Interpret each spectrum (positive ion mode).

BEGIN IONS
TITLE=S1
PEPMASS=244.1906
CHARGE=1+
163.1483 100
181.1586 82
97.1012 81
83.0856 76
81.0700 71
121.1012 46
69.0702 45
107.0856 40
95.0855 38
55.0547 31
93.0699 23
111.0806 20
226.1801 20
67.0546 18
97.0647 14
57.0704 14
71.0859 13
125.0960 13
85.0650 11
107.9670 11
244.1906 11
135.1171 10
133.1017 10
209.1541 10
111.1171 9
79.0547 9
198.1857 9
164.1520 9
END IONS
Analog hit: Brassylic acid | O=C(O)CCCCCCCCCCCC(=O)O | [M+H]+ | delta -0.9840 | +HN -O. Likely C13H25NO3, observed as [M+H]+. Probably O replaced by NH (such as acid to amide); the site is not known. Treat the relationship as a lead only. Elutes at 1055 s.
Assigned peaks: 55.0547: C4H7+; 57.0704: C4H9+; 67.0546: C5H7+; 69.0702: C5H9+; 71.0859: C5H11+; 79.0547: C6H7+; 81.0700: C6H9+; 83.0856: C6H11+; 85.0650: C5H9O+; 93.0699: C7H9+; 95.0855: C7H11+; 97.0647: C6H9O+; 97.1012: C7H13+; 107.0856: C8H11+; 111.0806: C7H11O+; 121.1012: C9H13+; 125.0960: C8H13O+; 135.1171: C10H15+; 163.1483: C12H19+; 181.1586: C12H21O+; 198.1857: C12H24NO+; 209.1541: C13H21O2+; 226.1801: C13H24NO2+; 244.1906: precursor

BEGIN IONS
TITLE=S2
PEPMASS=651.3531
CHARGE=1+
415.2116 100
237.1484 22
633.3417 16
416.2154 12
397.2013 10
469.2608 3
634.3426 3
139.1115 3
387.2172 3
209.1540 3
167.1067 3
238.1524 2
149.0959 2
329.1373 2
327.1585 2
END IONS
Ion C38H51O9+, likely [M+H]+ of C38H50O9; structure open. Estimated probability 0.99. Elutes at 1069 s.
Ranked candidates for C38H50O9 [M+H]+: 0.46 CC(C)C(=O)c1c(O)c(C(C2=C(O)C(C)(C)C(=O)C(C)(C)C2=O)C(C)C)c(O)c2c1OC1=C(C(=O)C(C)(C)C(=O)C1(C)C)C2C(C)C; 0.04 CC(C)C(=O)c1c(O)c2c(c3c1OC1(O)C(C(=O)C(C)(C)C(=O)C1(C)C)C3C(C)C)OC1=C(C(=O)C(C)(C)C(=O)C1(C)C)C2C(C)C; 0.50 none of these
Assigned peaks: 237.1484: C14H21O3+; 397.2013: C24H29O5+; 415.2116: C24H31O6+; 633.3417: C38H49O8+

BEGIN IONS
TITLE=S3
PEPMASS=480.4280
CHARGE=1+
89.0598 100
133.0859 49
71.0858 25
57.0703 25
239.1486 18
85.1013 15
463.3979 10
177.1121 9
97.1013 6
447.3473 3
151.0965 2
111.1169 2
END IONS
Ion C26H58NO6+, likely [M+NH4]+ of C26H54O6; structure open. Estimated probability 0.99. Elutes at 1070 s.
Ranked candidates for C26H54O6 [M+NH4]+: 0.48 2-[2-[2-[2-(2-hexadecoxyethoxy)ethoxy]ethoxy]ethoxy]ethanol, CCCCCCCCCCCCCCCCOCCOCCOCCOCCOCCO; 0.52 none of these
Assigned peaks: 57.0703: C4H9+; 71.0858: C5H11+; 85.1013: C6H13+; 97.1013: C7H13+; 239.1486: C10H23O6+; 463.3979: C26H55O6+

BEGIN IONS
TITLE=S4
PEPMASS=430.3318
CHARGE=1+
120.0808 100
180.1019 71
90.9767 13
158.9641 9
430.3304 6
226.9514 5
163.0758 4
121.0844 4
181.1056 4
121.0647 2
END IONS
Ion C27H44NO3+, likely [M+H]+ of C27H43NO3; structure open. Estimated probability 0.92. Elutes at 1071 s.
Assigned peaks: 120.0808: C8H10N+; 180.1019: C10H14NO2+; 430.3304: precursor

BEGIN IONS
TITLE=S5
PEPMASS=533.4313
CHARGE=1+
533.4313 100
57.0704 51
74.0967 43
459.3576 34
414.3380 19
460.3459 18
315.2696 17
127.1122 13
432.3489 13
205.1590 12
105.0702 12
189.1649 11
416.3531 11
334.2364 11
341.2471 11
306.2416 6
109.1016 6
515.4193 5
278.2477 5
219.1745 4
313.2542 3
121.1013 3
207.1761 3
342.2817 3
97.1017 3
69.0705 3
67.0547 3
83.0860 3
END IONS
Tentative composition C32H57N2O4+. Estimated probability 0.77. Elutes at 1081 s.
Assigned peaks: 57.0704: C4H9+; 67.0547: C5H7+; 69.0705: C5H9+; 74.0967: C4H12N+; 83.0860: C6H11+; 97.1017: C7H13+; 105.0702: C8H9+; 109.1016: C8H13+; 121.1013: C9H13+; 127.1122: C8H15O+; 205.1590: C14H21O+; 219.1745: C15H23O+; 278.2477: C18H32NO+; 306.2416: C19H32NO2+; 313.2542: C22H33O+; 315.2696: C22H35O+; 334.2364: C20H32NO3+; 414.3380: C27H44NO2+; 416.3531: C27H46NO2+; 432.3489: C27H46NO3+; 459.3576: C28H47N2O3+; 515.4193: C32H55N2O3+; 533.4313: precursor

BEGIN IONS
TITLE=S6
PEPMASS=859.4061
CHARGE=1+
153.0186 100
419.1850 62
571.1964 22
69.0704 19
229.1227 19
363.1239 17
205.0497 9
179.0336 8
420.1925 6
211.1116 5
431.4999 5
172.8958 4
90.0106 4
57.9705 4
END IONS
No confident match or formula. Elutes at 1097 s.

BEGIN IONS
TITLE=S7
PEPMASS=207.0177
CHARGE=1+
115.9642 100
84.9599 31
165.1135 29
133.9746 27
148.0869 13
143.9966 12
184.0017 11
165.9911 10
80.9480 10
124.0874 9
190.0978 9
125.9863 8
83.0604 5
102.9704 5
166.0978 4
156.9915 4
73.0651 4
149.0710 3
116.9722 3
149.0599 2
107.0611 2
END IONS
Unassigned. Elutes at 1106 s.

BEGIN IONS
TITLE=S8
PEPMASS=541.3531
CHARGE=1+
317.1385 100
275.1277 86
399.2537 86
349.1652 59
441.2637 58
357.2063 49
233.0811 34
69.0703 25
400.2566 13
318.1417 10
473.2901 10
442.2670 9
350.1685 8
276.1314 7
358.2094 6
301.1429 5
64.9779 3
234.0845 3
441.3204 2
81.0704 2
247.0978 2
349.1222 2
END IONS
Ion C33H49O6+, likely [M+H]+ of C33H48O6; structure open. Estimated probability 0.99. Elutes at 1111 s.
Ranked candidates for C33H48O6 [M+H]+: 0.10 C=C(C)C(CC=C(C)C)CC1(CC=C(C)C)C(=O)C(C(CCC)CC(=O)OC)=C(O)C2=C1OC(C)C(C)C2=O; 0.05 C=C(C)C1CC(CC2(CC=C(C)C)C(=O)C(C(CCC)CC(=O)OC)=C3OC(C)C(C)C(=O)C3=C2O)C1(C)C (in silico); 0.85 none of these
Assigned peaks: 69.0703: C5H9+; 233.0811: C13H13O4+; 275.1277: C16H19O4+; 301.1429: C18H21O4+; 317.1385: C18H21O5+; 349.1652: C19H25O6+; 357.2063: C22H29O4+; 399.2537: C25H35O4+; 441.2637: C27H37O5+; 473.2901: C28H41O6+

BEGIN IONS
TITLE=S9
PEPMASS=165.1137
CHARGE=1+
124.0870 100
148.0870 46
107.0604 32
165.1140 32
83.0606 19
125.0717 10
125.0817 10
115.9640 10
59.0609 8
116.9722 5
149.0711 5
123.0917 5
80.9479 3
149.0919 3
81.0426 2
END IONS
Composition C8H13N4+; not identified further. Estimated probability 1.00. Elutes at 1111 s.
Assigned peaks: 59.0609: C2H7N2+; 83.0606: C4H7N2+; 107.0604: C6H7N2+; 123.0917: C7H11N2+; 124.0870: C6H10N3+; 125.0817: C5H9N4+; 148.0870: C8H10N3+; 165.1140: precursor

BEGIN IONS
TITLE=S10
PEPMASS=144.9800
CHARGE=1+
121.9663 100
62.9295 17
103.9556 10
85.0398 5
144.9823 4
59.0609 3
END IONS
Not annotated. Elutes at 1112 s.

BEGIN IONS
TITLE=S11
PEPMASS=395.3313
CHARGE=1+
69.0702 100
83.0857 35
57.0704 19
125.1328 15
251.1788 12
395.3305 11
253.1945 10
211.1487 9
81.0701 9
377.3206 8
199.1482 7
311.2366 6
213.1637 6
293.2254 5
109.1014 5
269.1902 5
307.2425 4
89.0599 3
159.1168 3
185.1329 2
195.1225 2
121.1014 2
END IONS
Composition C28H43O+; not identified further. Estimated probability 1.00. Elutes at 1114 s.
Assigned peaks: 57.0704: C4H9+; 69.0702: C5H9+; 81.0701: C6H9+; 83.0857: C6H11+; 109.1014: C8H13+; 125.1328: C9H17+; 199.1482: C15H19+; 211.1487: C16H19+; 213.1637: C16H21+; 251.1788: C19H23+; 253.1945: C19H25+; 269.1902: C19H25O+; 293.2254: C22H29+; 307.2425: C23H31+; 311.2366: C22H31O+; 377.3206: C28H41+; 395.3305: precursor

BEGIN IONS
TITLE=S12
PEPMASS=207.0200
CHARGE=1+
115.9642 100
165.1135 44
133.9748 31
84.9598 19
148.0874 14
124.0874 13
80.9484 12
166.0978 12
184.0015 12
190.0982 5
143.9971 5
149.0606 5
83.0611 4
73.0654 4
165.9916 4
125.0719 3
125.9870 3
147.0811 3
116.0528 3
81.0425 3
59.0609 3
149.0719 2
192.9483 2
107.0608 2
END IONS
Not annotated. Elutes at 1138 s.

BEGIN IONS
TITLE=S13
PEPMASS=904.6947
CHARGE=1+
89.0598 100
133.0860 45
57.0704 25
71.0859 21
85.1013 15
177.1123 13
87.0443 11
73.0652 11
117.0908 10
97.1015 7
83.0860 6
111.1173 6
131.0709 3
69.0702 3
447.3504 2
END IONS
Ion C46H98NO15+, likely [M+NH4]+ of C46H94O15; structure open. Estimated probability 0.94. Elutes at 1139 s.
Ranked candidates for C46H94O15 [M+NH4]+: 0.49 CCCCCCCCCCCCCCCCCCOCCOCCOCCOCCOCCOCCOCCOCCOCCOCCOCCOCCOCCOCCO; 0.51 none of these
Assigned peaks: 57.0704: C4H9+; 71.0859: C5H11+; 73.0652: C4H9O+; 83.0860: C6H11+; 85.1013: C6H13+; 87.0443: C4H7O2+; 89.0598: C4H9O2+; 97.1015: C7H13+; 111.1173: C8H15+; 117.0908: C6H13O2+; 133.0860: C6H13O3+; 177.1123: C8H17O4+

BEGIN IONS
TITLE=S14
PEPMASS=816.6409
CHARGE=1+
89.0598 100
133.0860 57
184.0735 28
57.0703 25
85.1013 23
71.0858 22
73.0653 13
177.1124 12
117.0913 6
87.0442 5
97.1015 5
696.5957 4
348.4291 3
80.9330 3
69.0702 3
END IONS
Ion C42H90NO13+, likely [M+NH4]+ of C42H86O13; structure open. Estimated probability 0.96. Elutes at 1152 s.
Ranked candidates for C42H86O13 [M+NH4]+: 0.49 CCCCCCCCCCCCCCCCCCOCCOCCOCCOCCOCCOCCOCCOCCOCCOCCOCCOCCO; 0.51 none of these
Assigned peaks: 57.0703: C4H9+; 71.0858: C5H11+; 73.0653: C4H9O+; 85.1013: C6H13+; 87.0442: C4H7O2+; 89.0598: C4H9O2+; 97.1015: C7H13+; 117.0913: C6H13O2+; 133.0860: C6H13O3+; 177.1124: C8H17O4+; 184.0735: C9H12O4+•

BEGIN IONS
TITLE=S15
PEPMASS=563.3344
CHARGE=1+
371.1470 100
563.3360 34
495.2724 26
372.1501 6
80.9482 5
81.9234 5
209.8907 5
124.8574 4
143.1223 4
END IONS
Ion C33H48NaO6+, likely [M+Na]+ of C33H48O6; structure open. This ion alone may not settle the call. Estimated probability 0.93. Elutes at 1153 s.
Assigned peaks: 495.2724: C28H40NaO6+; 563.3360: precursor

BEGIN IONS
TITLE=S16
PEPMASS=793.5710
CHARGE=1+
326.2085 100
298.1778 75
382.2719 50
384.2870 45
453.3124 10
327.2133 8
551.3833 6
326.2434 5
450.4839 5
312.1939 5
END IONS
Unknown. Elutes at 1154 s.

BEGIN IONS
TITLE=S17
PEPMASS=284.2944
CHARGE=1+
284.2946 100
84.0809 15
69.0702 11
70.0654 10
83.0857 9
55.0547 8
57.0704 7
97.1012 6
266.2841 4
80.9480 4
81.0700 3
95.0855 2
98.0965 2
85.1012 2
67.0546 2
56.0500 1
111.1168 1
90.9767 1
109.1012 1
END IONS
Ion C18H38NO+, likely [M+H]+ of C18H37NO; structure open. Estimated probability 0.90. Elutes at 1156 s.
Ranked candidates for C18H37NO [M+H]+: 0.18 N-octadecylidenehydroxylamine, CCCCCCCCCCCCCCCCCC=NO; 0.82 none of these
Assigned peaks: 55.0547: C4H7+; 56.0500: C3H6N+; 57.0704: C4H9+; 67.0546: C5H7+; 69.0702: C5H9+; 70.0654: C4H8N+; 81.0700: C6H9+; 83.0857: C6H11+; 84.0809: C5H10N+; 85.1012: C6H13+; 95.0855: C7H11+; 97.1012: C7H13+; 98.0965: C6H12N+; 109.1012: C8H13+; 111.1168: C8H15+; 266.2841: C18H36N+; 284.2946: precursor

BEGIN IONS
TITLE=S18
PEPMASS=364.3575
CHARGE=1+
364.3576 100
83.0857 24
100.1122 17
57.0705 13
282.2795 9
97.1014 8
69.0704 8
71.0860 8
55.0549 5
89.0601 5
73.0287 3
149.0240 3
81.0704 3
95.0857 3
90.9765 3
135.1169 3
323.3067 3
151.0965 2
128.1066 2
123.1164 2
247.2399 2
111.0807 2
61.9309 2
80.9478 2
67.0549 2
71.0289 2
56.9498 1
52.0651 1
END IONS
Composition C24H46NO+; not identified further. Estimated probability 0.98. Elutes at 1160 s.
Assigned peaks: 55.0549: C4H7+; 57.0705: C4H9+; 67.0549: C5H7+; 69.0704: C5H9+; 71.0860: C5H11+; 81.0704: C6H9+; 83.0857: C6H11+; 95.0857: C7H11+; 97.1014: C7H13+; 100.1122: C6H14N+; 111.0807: C7H11O+; 123.1164: C9H15+; 128.1066: C7H14NO+; 135.1169: C10H15+; 282.2795: C18H36NO+; 364.3576: precursor

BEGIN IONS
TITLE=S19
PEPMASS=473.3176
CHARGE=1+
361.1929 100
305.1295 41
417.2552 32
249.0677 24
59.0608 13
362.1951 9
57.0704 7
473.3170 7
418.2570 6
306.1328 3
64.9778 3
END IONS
Ion C29H46O3P+, likely [M+H]+ of C29H45O3P; structure open. Class: Benzene and substituted derivatives. Estimated probability 0.93. Elutes at 1173 s.
Ranked candidates for C29H45O3P [M+H]+: 0.25 CC(C)(C)c1ccc(OP(C)(=O)Oc2ccc(C(C)(C)C)cc2C(C)(C)C)c(C(C)(C)C)c1; 0.14 bis(2,4-ditert-butylphenyl) methyl phosphite, COP(Oc1ccc(C(C)(C)C)cc1C(C)(C)C)Oc1ccc(C(C)(C)C)cc1C(C)(C)C; 0.11 Cc1cc(C(C)(C)C)c(OP(O)Oc2ccc(C(C)(C)C)cc2C(C)(C)C)c(C(C)(C)C)c1; 0.50 none of these
Assigned peaks: 57.0704: C4H9+; 249.0677: C13H14O3P+; 305.1295: C17H22O3P+; 361.1929: C21H30O3P+; 417.2552: C25H38O3P+; 473.3170: precursor

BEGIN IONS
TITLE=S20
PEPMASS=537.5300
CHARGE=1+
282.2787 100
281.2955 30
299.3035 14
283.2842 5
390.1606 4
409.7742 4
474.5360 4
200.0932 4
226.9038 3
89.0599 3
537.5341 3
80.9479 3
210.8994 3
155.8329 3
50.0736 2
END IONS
No confident match or formula. Elutes at 1180 s.

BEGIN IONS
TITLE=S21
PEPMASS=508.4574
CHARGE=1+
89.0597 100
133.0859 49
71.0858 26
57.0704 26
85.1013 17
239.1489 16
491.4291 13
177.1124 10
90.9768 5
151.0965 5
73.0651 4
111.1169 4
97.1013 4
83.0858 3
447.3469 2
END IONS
Ion C28H62NO6+, likely [M+NH4]+ of C28H58O6; structure open. Estimated probability 0.92. Elutes at 1184 s.
Ranked candidates for C28H58O6 [M+NH4]+: 0.49 2-[2-[2-[2-(2-octadecoxyethoxy)ethoxy]ethoxy]ethoxy]ethanol, CCCCCCCCCCCCCCCCCCOCCOCCOCCOCCOCCO; 0.51 none of these
Assigned peaks: 57.0704: C4H9+; 71.0858: C5H11+; 73.0651: C4H9O+; 85.1013: C6H13+; 151.0965: C6H15O4+; 239.1489: C10H23O6+; 491.4291: C28H59O6+

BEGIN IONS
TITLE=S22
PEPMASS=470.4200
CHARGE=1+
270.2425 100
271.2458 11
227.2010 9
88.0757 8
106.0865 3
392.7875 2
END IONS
Ion C28H56NO4+, likely [M+H]+ of C28H55NO4; structure open. Estimated probability 0.97. Elutes at 1186 s.
Ranked candidates for C28H55NO4 [M+H]+: 0.43 2-[dodecanoyl(2-hydroxyethyl)amino]ethyl dodecanoate, CCCCCCCCCCCC(=O)OCCN(CCO)C(=O)CCCCCCCCCCC; 0.08 2-(2-dodecanoyloxyethylamino)ethyl dodecanoate, CCCCCCCCCCCC(=O)OCCNCCOC(=O)CCCCCCCCCCC; 0.49 none of these
Assigned peaks: 88.0757: C4H10NO+; 227.2010: C14H27O2+; 270.2425: C16H32NO2+

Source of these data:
Mass spectrometer: Q-Exactive plus
Dose: concentration level 1
Method: MS1 resolution 17K, TOP8
Material: NIH standard mixture
Run type: standard
Project: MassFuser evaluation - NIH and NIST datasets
